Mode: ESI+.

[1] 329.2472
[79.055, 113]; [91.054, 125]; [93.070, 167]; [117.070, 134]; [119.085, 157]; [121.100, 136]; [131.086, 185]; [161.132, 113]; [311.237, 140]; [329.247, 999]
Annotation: The ion is C22H33O2+. (p = 1.00). Eluted at 6.0 min.
Annotated peaks: m/z 329.247 C22H33O2+ precursor; m/z 311.237 C22H31O+ (H2O lost); m/z 161.132 C12H17+; m/z 131.086 C10H11+; m/z 121.100 C9H13+; m/z 119.085 C9H11+; m/z 117.070 C9H9+; m/z 93.070 C7H9+; m/z 91.054 C7H7+

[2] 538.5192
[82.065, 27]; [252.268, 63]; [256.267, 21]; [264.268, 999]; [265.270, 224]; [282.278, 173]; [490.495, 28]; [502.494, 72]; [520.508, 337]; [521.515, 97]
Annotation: Level 3: Cer 18:1;O2/16:0 | C34H67NO3 | [M+H]+. Eluted at 8.8 min.
Annotated peaks: m/z 520.508 C34H66NO2+ (H2O lost); m/z 282.278 C18H36NO+; m/z 264.268 C18H34N+; m/z 252.268 C17H34N+

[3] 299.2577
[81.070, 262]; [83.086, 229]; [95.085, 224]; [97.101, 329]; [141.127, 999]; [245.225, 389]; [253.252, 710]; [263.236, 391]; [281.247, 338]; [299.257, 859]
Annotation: The ion is C18H35O3+. Class: Fatty Acyls. (p = 1.00). Eluted at 5.2 min.
Annotated peaks: m/z 299.257 C18H35O3+ precursor; m/z 281.247 C18H33O2+ (H2O lost); m/z 263.236 C18H31O+ (2 H2O lost); m/z 253.252 C17H33O+ (CH2O2 lost); m/z 245.225 C18H29+ (3 H2O lost); m/z 141.127 C9H17O+; m/z 97.101 C7H13+; m/z 95.085 C7H11+; m/z 83.086 C6H11+; m/z 81.070 C6H9+

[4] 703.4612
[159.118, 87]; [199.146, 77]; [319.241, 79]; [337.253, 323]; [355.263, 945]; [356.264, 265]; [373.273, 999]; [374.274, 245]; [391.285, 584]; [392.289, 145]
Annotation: No confident match or formula. Eluted at 3.5 min.

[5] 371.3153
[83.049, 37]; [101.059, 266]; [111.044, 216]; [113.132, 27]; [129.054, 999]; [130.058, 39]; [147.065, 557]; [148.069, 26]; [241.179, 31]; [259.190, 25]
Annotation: [M+H]+, C22H42O4, CCCCC(CC)COC(=O)CCCCC(=O)OCC(CC)CCCC, Di(2-ethylhexyl) adipate [level 2]. (Lipids and lipid-like molecules > Fatty Acyls). Eluted at 7.2 min.
Annotated peaks: m/z 259.190 C14H27O4+ from *OC(=O)CCCCC(=O)OCC(CC)CCCC; m/z 241.179 C14H25O3+ from *C(=O)CCCCC(=O)OCC(CC)CCCC; m/z 147.065 C6H11O4+; m/z 129.054 C6H9O3+; m/z 111.044 C6H7O2+; m/z 101.059 C5H9O2+

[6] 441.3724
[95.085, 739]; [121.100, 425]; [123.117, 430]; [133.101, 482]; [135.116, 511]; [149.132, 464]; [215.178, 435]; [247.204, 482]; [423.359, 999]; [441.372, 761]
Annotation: The ion is C30H49O2+. Class: Prenol lipids. (p = 1.00). Eluted at 5.4 min.
Annotated peaks: m/z 441.372 C30H49O2+ precursor; m/z 423.359 C30H47O+ (H2O lost); m/z 247.204 C17H27O+; m/z 215.178 C16H23+; m/z 149.132 C11H17+; m/z 135.116 C10H15+; m/z 133.101 C10H13+; m/z 123.117 C9H15+; m/z 121.100 C9H13+; m/z 95.085 C7H11+

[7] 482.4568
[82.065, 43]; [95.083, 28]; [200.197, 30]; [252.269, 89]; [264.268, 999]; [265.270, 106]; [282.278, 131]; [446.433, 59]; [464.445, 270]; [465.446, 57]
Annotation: Fragments are those of a ceramide. Mass fits Cer 18:1;O2/12:0, C30H59NO3, as [M+H]+. Eluted at 7.6 min.
Annotated peaks: m/z 464.445 C30H58NO2+ (H2O lost); m/z 446.433 C30H56NO+ (2 H2O lost); m/z 282.278 C18H36NO+; m/z 264.268 C18H34N+; m/z 82.065 C5H8N+

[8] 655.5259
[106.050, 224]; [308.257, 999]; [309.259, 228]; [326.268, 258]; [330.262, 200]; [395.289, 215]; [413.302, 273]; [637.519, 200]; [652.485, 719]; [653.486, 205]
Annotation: C37H71N2O7+; most likely C37H70N2O7 as [M+H]+. No structure assigned. (p = 0.99). Eluted at 8.0 min.
Annotated peaks: m/z 395.289 C22H39N2O4+; m/z 330.262 C18H36NO4+; m/z 326.268 C19H36NO3+; m/z 308.257 C19H34NO2+; m/z 106.050 C3H8NO3+
Chance of each structure for C37H70N2O7 [M+H]+: CC(C)CCCCCCCCCCCC(=O)OC(CCCCCCCCCCCC(C)C)CC(=O)NCC(=O)NC(CO)C(=O)O: 0.45; NAGlySer 15:0/17:0, CCCCCCCCCCCCCCC(=O)OC(CCCCCCCC)CCCCCCCC(=O)NCC(=O)NC(CO)C(=O)O: 0.07; none of these: 0.48

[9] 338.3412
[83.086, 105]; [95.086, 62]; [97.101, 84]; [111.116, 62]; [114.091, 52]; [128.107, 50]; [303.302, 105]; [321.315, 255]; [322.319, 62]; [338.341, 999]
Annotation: FA 22:1 amide, C22H43NO, [M+H]+ (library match). Belongs to fatty acid amide. Eluted at 7.4 min.
Annotated peaks: m/z 338.341 C22H44NO+ precursor; m/z 321.315 C22H41O+ (NH3 lost); m/z 303.302 C22H39+ (H2O + NH3 lost); m/z 128.107 C7H14NO+; m/z 114.091 C6H12NO+; m/z 111.116 C8H15+; m/z 97.101 C7H13+; m/z 95.086 C7H11+; m/z 83.086 C6H11+

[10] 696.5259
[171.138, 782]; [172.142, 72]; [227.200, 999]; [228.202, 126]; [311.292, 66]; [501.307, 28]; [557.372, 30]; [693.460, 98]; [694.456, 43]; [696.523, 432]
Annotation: No confident match or formula. Eluted at 6.4 min.

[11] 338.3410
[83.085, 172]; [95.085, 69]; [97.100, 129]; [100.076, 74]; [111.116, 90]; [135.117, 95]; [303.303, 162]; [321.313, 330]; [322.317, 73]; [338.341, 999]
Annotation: C22H44NO+; most likely C22H43NO as [M+H]+. No structure assigned. (p = 0.97). Eluted at 7.4 min.
Annotated peaks: m/z 338.341 C22H44NO+ precursor; m/z 321.313 C22H41O+ (NH3 lost); m/z 303.303 C22H39+ (H2O + NH3 lost); m/z 135.117 C10H15+; m/z 111.116 C8H15+; m/z 100.076 C5H10NO+; m/z 97.100 C7H13+; m/z 95.085 C7H11+; m/z 83.085 C6H11+

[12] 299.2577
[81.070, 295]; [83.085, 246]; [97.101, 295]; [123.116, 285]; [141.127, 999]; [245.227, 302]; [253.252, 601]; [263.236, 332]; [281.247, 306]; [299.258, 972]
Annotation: The ion is C18H35O3+. Class: Fatty Acyls. (p = 1.00). Eluted at 5.2 min.
Annotated peaks: m/z 299.258 C18H35O3+ precursor; m/z 281.247 C18H33O2+ (H2O lost); m/z 263.236 C18H31O+ (2 H2O lost); m/z 253.252 C17H33O+ (CH2O2 lost); m/z 141.127 C9H17O+; m/z 123.116 C9H15+; m/z 97.101 C7H13+; m/z 83.085 C6H11+; m/z 81.070 C6H9+

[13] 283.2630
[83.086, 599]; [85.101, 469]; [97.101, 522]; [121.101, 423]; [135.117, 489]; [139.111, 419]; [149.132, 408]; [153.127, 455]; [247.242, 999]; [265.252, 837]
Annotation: The ion is C18H35O2+. (p = 1.00). Eluted at 5.0 min.
Annotated peaks: m/z 265.252 C18H33O+ (H2O lost); m/z 247.242 C18H31+ (2 H2O lost); m/z 153.127 C10H17O+; m/z 149.132 C11H17+; m/z 139.111 C9H15O+; m/z 135.117 C10H15+; m/z 121.101 C9H13+; m/z 97.101 C7H13+; m/z 85.101 C6H13+; m/z 83.086 C6H11+

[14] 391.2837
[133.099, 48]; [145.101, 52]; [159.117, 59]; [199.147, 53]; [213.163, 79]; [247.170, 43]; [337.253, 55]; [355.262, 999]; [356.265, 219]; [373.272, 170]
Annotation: [M+H-H2O]+ of cholic acid (C24H40O5); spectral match. CC(CCC(=O)O)C1CCC2C3C(O)CC4CC(O)CCC4(C)C3CC(O)C12C The spectrum does not separate it from CC(CCC(=O)O)C1CCC2(O)C3C(O)CC4CC(O)CCC4(C)C3CCC12C. Eluted at 3.3 min.
Annotated peaks: m/z 373.272 C24H37O3+ (H2O lost); m/z 355.262 C24H35O2+ (2 H2O lost); m/z 213.163 C16H21+; m/z 199.147 C15H19+; m/z 159.117 C12H15+; m/z 145.101 C11H13+

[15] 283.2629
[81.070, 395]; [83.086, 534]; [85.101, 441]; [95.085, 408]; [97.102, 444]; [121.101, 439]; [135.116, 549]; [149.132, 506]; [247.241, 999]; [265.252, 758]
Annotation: The ion is C18H35O2+. (p = 1.00). Eluted at 5.0 min.
Annotated peaks: m/z 265.252 C18H33O+ (H2O lost); m/z 247.241 C18H31+ (2 H2O lost); m/z 149.132 C11H17+; m/z 135.116 C10H15+; m/z 121.101 C9H13+; m/z 97.102 C7H13+; m/z 95.085 C7H11+; m/z 85.101 C6H13+; m/z 83.086 C6H11+; m/z 81.070 C6H9+

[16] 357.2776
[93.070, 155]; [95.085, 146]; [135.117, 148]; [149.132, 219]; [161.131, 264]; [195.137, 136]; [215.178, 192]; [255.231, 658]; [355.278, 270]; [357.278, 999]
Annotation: The ion is C24H37O2+. Class: Steroids and steroid derivatives. (p = 1.00). Eluted at 5.4 min.
Annotated peaks: m/z 357.278 C24H37O2+ precursor; m/z 255.231 C16H31O2+; m/z 215.178 C16H23+; m/z 195.137 C12H19O2+; m/z 161.131 C12H17+; m/z 149.132 C11H17+; m/z 95.085 C7H11+; m/z 93.070 C7H9+

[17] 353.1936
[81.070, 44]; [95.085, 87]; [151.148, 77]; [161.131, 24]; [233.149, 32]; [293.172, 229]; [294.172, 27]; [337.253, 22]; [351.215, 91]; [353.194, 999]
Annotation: C17H30NaO6+; most likely C17H30O6 as [M+Na]+. No structure assigned. (p = 0.95). Eluted at 3.9 min.
Annotated peaks: m/z 353.194 C17H30NaO6+ precursor; m/z 293.172 C15H26NaO4+ (C2H4O2 lost); m/z 161.131 C12H17+; m/z 151.148 C11H19+; m/z 95.085 C7H11+; m/z 81.070 C6H9+
Chance of each structure for C17H30O6 [M+Na]+: (3,7-diacetyloxy-2,8-dimethylnonan-5-yl) acetate, CC(=O)OC(CC(OC(C)=O)C(C)C)CC(OC(C)=O)C(C)C: 0.11; 2,2-bis(acetyloxymethyl)nonyl acetate, CCCCCCCC(COC(C)=O)(COC(C)=O)COC(C)=O: 0.11; none of these: 0.78

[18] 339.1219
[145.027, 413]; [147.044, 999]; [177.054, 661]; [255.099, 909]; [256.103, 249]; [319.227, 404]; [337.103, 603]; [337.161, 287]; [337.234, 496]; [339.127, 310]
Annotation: Not annotated. Eluted at 4.1 min.

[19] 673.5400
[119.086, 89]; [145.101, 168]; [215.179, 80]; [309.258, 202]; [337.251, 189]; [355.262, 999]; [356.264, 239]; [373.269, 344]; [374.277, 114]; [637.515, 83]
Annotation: C42H73O6+; most likely C42H72O6 as [M+H]+. No structure assigned. Class: Steroids and steroid derivatives. (p = 0.93). Eluted at 7.4 min.
Annotated peaks: m/z 637.515 C42H69O4+ (2 H2O lost); m/z 355.262 C24H35O2+; m/z 337.251 C24H33O+; m/z 215.179 C16H23+; m/z 145.101 C11H13+
Chance of each structure for C42H72O6 [M+H]+: CCCCCCC(O)CCCCCCCCCCC(=O)OC1CCC2(C)C(CCC3C2CC(=O)C2(C)C(C(C)CCC(=O)O)CCC32)C1 (in silico): 0.09; CCCCCCCCC=CCCCCCCCC(=O)OC1CCC2(C)C(C1)CC(O)C1C2CC(O)C2(C)C(C(C)CCC(=O)O)CCC12: 0.07; none of these: 0.84

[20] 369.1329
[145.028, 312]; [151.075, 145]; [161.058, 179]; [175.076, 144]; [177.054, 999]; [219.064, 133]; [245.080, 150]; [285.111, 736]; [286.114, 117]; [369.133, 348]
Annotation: [M+H]+ of curcumin (C21H20O6); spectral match. c1c(C=CC(=O)CC(=O)C=Cc2ccc(O)c(OC)c2)ccc(O)c1OC Could also be COc1cc(C=CC(=O)C=C(O)C=Cc2ccc(O)c(OC)c2)ccc1O. Eluted at 4.1 min.
Annotated peaks: m/z 369.133 C21H21O6+ precursor; m/z 285.111 C17H17O4+ (C4H4O2 lost); m/z 245.080 C14H13O4+; m/z 219.064 C12H11O4+; m/z 177.054 C10H9O3+; m/z 161.058 C10H9O2+; m/z 151.075 C9H11O2+; m/z 145.028 C9H5O2+

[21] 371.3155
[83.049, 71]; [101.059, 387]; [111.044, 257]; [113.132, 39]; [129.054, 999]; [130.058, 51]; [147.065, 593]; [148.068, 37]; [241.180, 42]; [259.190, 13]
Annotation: Tentative: Di(2-ethylhexyl) adipate (C22H42O4, [M+H]+), CCCCC(CC)COC(=O)CCCCC(=O)OCC(CC)CCCC, or a close isomer. Eluted at 7.3 min.
Annotated peaks: m/z 259.190 C14H27O4+; m/z 147.065 C6H11O4+; m/z 129.054 C6H9O3+; m/z 111.044 C6H7O2+; m/z 101.059 C5H9O2+

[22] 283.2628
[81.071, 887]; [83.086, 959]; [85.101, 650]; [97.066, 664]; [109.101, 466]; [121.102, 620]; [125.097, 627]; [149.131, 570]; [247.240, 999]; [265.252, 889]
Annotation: The ion is C18H35O2+. (p = 1.00). Eluted at 5.0 min.
Annotated peaks: m/z 265.252 C18H33O+ (H2O lost); m/z 247.240 C18H31+ (2 H2O lost); m/z 149.131 C11H17+; m/z 125.097 C8H13O+; m/z 109.101 C8H13+; m/z 85.101 C6H13+

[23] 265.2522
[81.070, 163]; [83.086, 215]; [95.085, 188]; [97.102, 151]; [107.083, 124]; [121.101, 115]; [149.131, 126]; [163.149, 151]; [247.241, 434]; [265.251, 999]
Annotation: The ion is C18H33O+. (p = 1.00). Eluted at 5.0 min.
Annotated peaks: m/z 265.251 C18H33O+ precursor; m/z 247.241 C18H31+ (H2O lost); m/z 121.101 C9H13+; m/z 97.102 C7H13+; m/z 95.085 C7H11+; m/z 83.086 C6H11+; m/z 81.070 C6H9+

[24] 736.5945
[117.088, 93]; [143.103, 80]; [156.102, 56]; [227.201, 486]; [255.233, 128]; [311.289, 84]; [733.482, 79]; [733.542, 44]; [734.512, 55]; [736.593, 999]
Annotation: Unassigned. Eluted at 7.6 min.

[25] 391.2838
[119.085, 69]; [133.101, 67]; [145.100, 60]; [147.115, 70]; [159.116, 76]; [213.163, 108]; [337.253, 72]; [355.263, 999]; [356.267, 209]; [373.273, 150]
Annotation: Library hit: cholic acid; C24H40O5; [M+H-H2O]+; CC(CCC(=O)O)C1CCC2C3C(O)CC4CC(O)CCC4(C)C3CC(O)C12C. Alternative with the same formula: CC(CCC(=O)O)C1CCC2(O)C3C(O)CC4CC(O)CCC4(C)C3CCC12C. Eluted at 3.2 min.
Annotated peaks: m/z 373.273 C24H37O3+ (H2O lost); m/z 355.263 C24H35O2+ (2 H2O lost); m/z 213.163 C16H21+; m/z 159.116 C12H15+; m/z 147.115 C11H15+; m/z 145.100 C11H13+; m/z 133.101 C10H13+; m/z 119.085 C9H11+

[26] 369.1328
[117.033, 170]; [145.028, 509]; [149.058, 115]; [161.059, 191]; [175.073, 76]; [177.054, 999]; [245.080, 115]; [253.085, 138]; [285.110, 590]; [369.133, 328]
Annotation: curcumin, C21H20O6, [M+H]+, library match (level 2). SMILES COc1cc(C=CC(=O)CC(=O)C=Cc2ccc(O)c(OC)c2)ccc1O Could also be COc1cc(C=CC(=O)C=C(O)C=Cc2ccc(O)c(OC)c2)ccc1O. Eluted at 4.1 min.
Annotated peaks: m/z 369.133 C21H21O6+ precursor; m/z 285.110 C17H17O4+ (C4H4O2 lost); m/z 253.085 C16H13O3+; m/z 245.080 C14H13O4+; m/z 177.054 C10H9O3+; m/z 161.059 C10H9O2+; m/z 149.058 C9H9O2+; m/z 145.028 C9H5O2+; m/z 117.033 C8H5O+

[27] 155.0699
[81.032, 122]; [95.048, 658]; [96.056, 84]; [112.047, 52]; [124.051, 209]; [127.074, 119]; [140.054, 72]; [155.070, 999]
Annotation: C8H11O3+; most likely C8H10O3 as [M+H]+. No structure assigned. (p = 0.96). Eluted at 4.2 min.
Annotated peaks: m/z 155.070 C8H11O3+ precursor; m/z 127.074 C7H11O2+ (CO lost); m/z 124.051 C7H8O2+•; m/z 95.048 C6H7O+ (C2H4O2 lost); m/z 81.032 C5H5O+ (C3H6O2 lost)
Chance of each structure for C8H10O3 [M+H]+: 3,5-dimethoxyphenol, COc1cc(O)cc(OC)c1: 0.18; none of these: 0.82

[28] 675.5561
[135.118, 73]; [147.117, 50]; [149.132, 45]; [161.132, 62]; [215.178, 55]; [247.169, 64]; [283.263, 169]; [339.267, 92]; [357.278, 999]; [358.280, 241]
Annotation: The ion is C42H75O6+. (p = 0.90). Eluted at 7.7 min.
Annotated peaks: m/z 357.278 C24H37O2+; m/z 339.267 C24H35O+; m/z 247.169 C16H23O2+; m/z 215.178 C16H23+; m/z 161.132 C12H17+; m/z 149.132 C11H17+; m/z 147.117 C11H15+

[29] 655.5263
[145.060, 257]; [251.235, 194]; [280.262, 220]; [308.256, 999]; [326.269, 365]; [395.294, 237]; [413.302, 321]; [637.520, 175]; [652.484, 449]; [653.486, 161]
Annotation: C37H71N2O7+; most likely C37H70N2O7 as [M+H]+. No structure assigned. (p = 0.99). Eluted at 8.0 min.
Annotated peaks: m/z 326.269 C19H36NO3+; m/z 308.256 C19H34NO2+; m/z 280.262 C18H34NO+; m/z 251.235 C17H31O+; m/z 145.060 C5H9N2O3+
Chance of each structure for C37H70N2O7 [M+H]+: CC(C)CCCCCCCCCCCC(=O)OC(CCCCCCCCCCCC(C)C)CC(=O)NCC(=O)NC(CO)C(=O)O: 0.45; NAGlySer 15:0/17:0, CCCCCCCCCCCCCCC(=O)OC(CCCCCCCC)CCCCCCCC(=O)NCC(=O)NC(CO)C(=O)O: 0.07; none of these: 0.48

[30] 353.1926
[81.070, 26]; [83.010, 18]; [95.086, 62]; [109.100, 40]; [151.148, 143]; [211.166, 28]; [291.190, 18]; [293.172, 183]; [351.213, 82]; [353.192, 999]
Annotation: C17H30NaO6+; most likely C17H30O6 as [M+Na]+. No structure assigned. (p = 0.98). Eluted at 4.1 min.
Annotated peaks: m/z 353.192 C17H30NaO6+ precursor; m/z 293.172 C15H26NaO4+ (C2H4O2 lost); m/z 211.166 C11H24NaO2+; m/z 151.148 C11H19+; m/z 109.100 C8H13+; m/z 95.086 C7H11+; m/z 83.010 C2H4NaO2+; m/z 81.070 C6H9+
Chance of each structure for C17H30O6 [M+Na]+: (3,7-diacetyloxy-2,8-dimethylnonan-5-yl) acetate, CC(=O)OC(CC(OC(C)=O)C(C)C)CC(OC(C)=O)C(C)C: 0.11; 2,2-bis(acetyloxymethyl)nonyl acetate, CCCCCCCC(COC(C)=O)(COC(C)=O)COC(C)=O: 0.11; none of these: 0.78

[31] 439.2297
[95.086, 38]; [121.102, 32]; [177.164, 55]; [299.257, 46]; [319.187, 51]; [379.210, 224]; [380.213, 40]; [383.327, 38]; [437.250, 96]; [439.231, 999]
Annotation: C21H36NaO8+; most likely C21H36O8 as [M+Na]+. No structure assigned. (p = 0.96). Eluted at 3.9 min.
Annotated peaks: m/z 439.231 C21H36NaO8+ precursor; m/z 379.210 C21H31O6+ (H5NaO2 lost); m/z 319.187 C17H28NaO4+; m/z 299.257 C18H35O3+; m/z 177.164 C13H21+; m/z 95.086 C7H11+

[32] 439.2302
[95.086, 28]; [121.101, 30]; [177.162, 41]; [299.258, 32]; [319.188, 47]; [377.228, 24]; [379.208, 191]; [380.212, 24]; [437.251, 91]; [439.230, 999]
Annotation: C21H36NaO8+; most likely C21H36O8 as [M+Na]+. No structure assigned. Class: Carboxylic acids and derivatives. (p = 0.98). Eluted at 3.9 min.
Annotated peaks: m/z 439.230 C21H36NaO8+ precursor; m/z 379.208 C19H32NaO6+ (C2H4O2 lost); m/z 377.228 C20H34NaO5+ (CH2O3 lost); m/z 299.258 C18H35O3+; m/z 121.101 C9H13+; m/z 95.086 C7H11+

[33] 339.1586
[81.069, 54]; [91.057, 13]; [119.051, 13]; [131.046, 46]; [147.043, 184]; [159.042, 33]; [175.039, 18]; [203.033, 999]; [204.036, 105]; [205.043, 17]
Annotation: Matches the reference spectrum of Bergamottin. Formula C21H22O4, ion [M+H]+, structure c12cc3occc3c(OCC=C(C)CCC=C(C)C)c1ccc(=O)o2. Class: Prenol lipids. Eluted at 5.6 min.
Annotated peaks: m/z 203.033 C11H7O4+ from *Oc1c2ccoc2cc2oc(=O)ccc12; m/z 175.039 C10H7O3+; m/z 147.043 C9H7O2+; m/z 81.069 C6H9+

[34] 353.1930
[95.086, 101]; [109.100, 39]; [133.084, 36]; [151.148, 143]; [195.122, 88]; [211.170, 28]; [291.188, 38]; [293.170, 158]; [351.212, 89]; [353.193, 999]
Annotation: C17H30NaO6+; most likely C17H30O6 as [M+Na]+. No structure assigned. (p = 0.96). Eluted at 4.1 min.
Annotated peaks: m/z 353.193 C17H30NaO6+ precursor; m/z 293.170 C15H26NaO4+ (C2H4O2 lost); m/z 195.122 C8H19O5+; m/z 151.148 C11H19+; m/z 109.100 C8H13+; m/z 95.086 C7H11+
Chance of each structure for C17H30O6 [M+Na]+: CCCCCCCCC(OC(C)=O)C(COC(C)=O)OC(C)=O (in silico): 0.05; 2,2-bis(acetyloxymethyl)nonyl acetate, CCCCCCCC(COC(C)=O)(COC(C)=O)COC(C)=O: 0.05; none of these: 0.90

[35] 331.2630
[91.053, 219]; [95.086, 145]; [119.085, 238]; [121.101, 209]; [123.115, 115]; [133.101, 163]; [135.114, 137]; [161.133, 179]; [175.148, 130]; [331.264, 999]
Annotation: The ion is C22H35O2+. Class: Fatty Acyls. (p = 1.00). Eluted at 6.2 min.
Annotated peaks: m/z 331.264 C22H35O2+ precursor; m/z 175.148 C13H19+; m/z 161.133 C12H17+; m/z 133.101 C10H13+; m/z 123.115 C9H15+; m/z 121.101 C9H13+; m/z 119.085 C9H11+; m/z 91.053 C7H7+

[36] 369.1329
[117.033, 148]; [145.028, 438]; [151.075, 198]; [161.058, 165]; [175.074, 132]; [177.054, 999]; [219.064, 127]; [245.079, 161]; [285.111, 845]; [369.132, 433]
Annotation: Putatively curcumin (C21H20O6, [M+H]+): COc1cc(C=CC(=O)CC(=O)C=Cc2ccc(O)c(OC)c2)ccc1O Could also be COc1cc(C=CC(=O)C=C(O)C=Cc2ccc(O)c(OC)c2)ccc1O. (Diarylheptanoids). Eluted at 4.1 min.
Annotated peaks: m/z 369.132 C21H21O6+ precursor; m/z 285.111 C17H17O4+ (C4H4O2 lost); m/z 219.064 C12H11O4+; m/z 177.054 C10H9O3+; m/z 175.074 C11H11O2+; m/z 151.075 C9H11O2+; m/z 145.028 C9H5O2+; m/z 117.033 C8H5O+

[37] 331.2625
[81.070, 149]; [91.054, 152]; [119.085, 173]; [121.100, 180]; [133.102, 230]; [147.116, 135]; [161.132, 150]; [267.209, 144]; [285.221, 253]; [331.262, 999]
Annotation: The ion is C22H35O2+. (p = 1.00). Eluted at 7.0 min.
Annotated peaks: m/z 331.262 C22H35O2+ precursor; m/z 285.221 C20H29O+ (C2H6O lost); m/z 267.209 C20H27+ (C2H8O2 lost); m/z 161.132 C12H17+; m/z 147.116 C11H15+; m/z 133.102 C10H13+; m/z 121.100 C9H13+; m/z 119.085 C9H11+; m/z 91.054 C7H7+; m/z 81.070 C6H9+

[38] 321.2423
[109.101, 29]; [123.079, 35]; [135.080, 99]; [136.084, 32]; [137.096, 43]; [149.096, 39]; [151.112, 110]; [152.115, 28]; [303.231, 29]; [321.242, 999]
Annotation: The ion is C20H33O3+. (p = 1.00). Eluted at 4.5 min.
Annotated peaks: m/z 321.242 C20H33O3+ precursor; m/z 303.231 C20H31O2+ (H2O lost); m/z 151.112 C10H15O+; m/z 149.096 C10H13O+; m/z 137.096 C9H13O+; m/z 135.080 C9H11O+; m/z 123.079 C8H11O+; m/z 109.101 C8H13+

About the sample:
Source: Homo sapiens
Acquired on: maXis
Study design: Stool or swab samples from American Gut Project participants were compared by dietary plant diversity: people eating more than 30 types of plants per week versus fewer than 10. Untargeted LC-MS data were processed with MZmine for feature-based molecular networking.
This injection: method: maXis QTOF LC-MS; treatment: diet with fewer than 10 types of plants
Dataset: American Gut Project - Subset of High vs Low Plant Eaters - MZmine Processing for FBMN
